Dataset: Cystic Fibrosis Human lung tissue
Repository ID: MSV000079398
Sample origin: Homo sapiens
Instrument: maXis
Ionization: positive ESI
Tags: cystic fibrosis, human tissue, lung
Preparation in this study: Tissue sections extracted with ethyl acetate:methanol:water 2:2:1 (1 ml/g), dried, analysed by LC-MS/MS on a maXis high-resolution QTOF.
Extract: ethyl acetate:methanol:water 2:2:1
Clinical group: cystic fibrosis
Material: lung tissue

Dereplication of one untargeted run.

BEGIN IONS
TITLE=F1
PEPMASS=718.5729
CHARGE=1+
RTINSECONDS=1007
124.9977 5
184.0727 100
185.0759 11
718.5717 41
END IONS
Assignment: Ion C40H81NO7P+, likely [M+H]+ of C40H80NO7P; structure open. Estimated probability 0.98.

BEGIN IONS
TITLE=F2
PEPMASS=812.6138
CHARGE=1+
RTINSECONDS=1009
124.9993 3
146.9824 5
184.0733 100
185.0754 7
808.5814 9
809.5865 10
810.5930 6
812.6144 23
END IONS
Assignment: Ion C46H87NO8P+, likely [M+H]+ of C46H86NO8P; structure open. Class: Glycerophospholipids. Estimated probability 0.98.

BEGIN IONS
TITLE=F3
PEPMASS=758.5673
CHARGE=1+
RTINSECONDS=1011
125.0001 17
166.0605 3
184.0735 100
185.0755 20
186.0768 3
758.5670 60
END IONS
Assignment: Lipid: PC 34:2 (C42H80NO8P, [M+H]+).

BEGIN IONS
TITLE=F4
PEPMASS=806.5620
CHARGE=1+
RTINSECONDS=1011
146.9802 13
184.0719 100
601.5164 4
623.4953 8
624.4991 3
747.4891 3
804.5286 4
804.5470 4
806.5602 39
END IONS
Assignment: Ion C46H81NO8P+, likely [M+H]+ of C46H80NO8P; structure open. Estimated probability 0.90.
Peaks:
  m/z 806.5602 C46H81NO8P+ (precursor)
  m/z 601.5164 C39H69O4+

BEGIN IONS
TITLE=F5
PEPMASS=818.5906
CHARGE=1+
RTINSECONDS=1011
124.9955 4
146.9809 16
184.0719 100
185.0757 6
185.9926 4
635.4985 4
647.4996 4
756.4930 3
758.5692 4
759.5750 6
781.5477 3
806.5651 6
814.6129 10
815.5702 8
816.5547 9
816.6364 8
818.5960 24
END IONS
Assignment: Ion C44H85NO10P+, likely [M+H]+ of C44H84NO10P; structure open. Class: Glycerophospholipids. Estimated probability 1.00.

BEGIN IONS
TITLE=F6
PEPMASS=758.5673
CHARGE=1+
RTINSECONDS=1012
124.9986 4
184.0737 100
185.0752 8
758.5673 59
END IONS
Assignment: Lipid PC 34:2 (C42H80NO8P, [M+H]+); chains and positions are not fixed. Estimated probability 0.97.

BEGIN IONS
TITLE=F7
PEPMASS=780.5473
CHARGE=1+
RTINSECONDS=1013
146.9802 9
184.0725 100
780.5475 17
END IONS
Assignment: The ion is C42H80NNaO8P+. Another ion of the same compound would help confirm this. Estimated probability 0.95.

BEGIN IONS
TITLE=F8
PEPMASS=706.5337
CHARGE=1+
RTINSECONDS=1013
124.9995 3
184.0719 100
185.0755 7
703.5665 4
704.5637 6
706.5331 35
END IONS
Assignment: PC 30:0, C38H76NO8P, [M+H]+; phosphatidylcholine by its class-specific fragments.

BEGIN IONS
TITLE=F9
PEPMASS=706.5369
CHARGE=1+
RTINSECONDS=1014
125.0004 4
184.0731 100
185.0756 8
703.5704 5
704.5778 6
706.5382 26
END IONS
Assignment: Lipid: PC 30:0 (C38H76NO8P, [M+H]+).

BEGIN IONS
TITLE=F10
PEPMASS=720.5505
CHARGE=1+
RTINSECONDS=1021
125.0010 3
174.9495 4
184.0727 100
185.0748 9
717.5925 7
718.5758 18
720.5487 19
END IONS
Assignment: Fragments are those of a phosphatidylcholine. Mass fits PC 31:0, C39H78NO8P, as [M+H]+. Sum composition; the individual chains are not resolved.

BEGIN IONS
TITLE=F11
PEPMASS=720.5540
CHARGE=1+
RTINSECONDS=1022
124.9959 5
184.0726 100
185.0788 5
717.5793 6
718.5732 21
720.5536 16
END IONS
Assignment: Lipid: PC 31:0 (C39H78NO8P, [M+H]+).
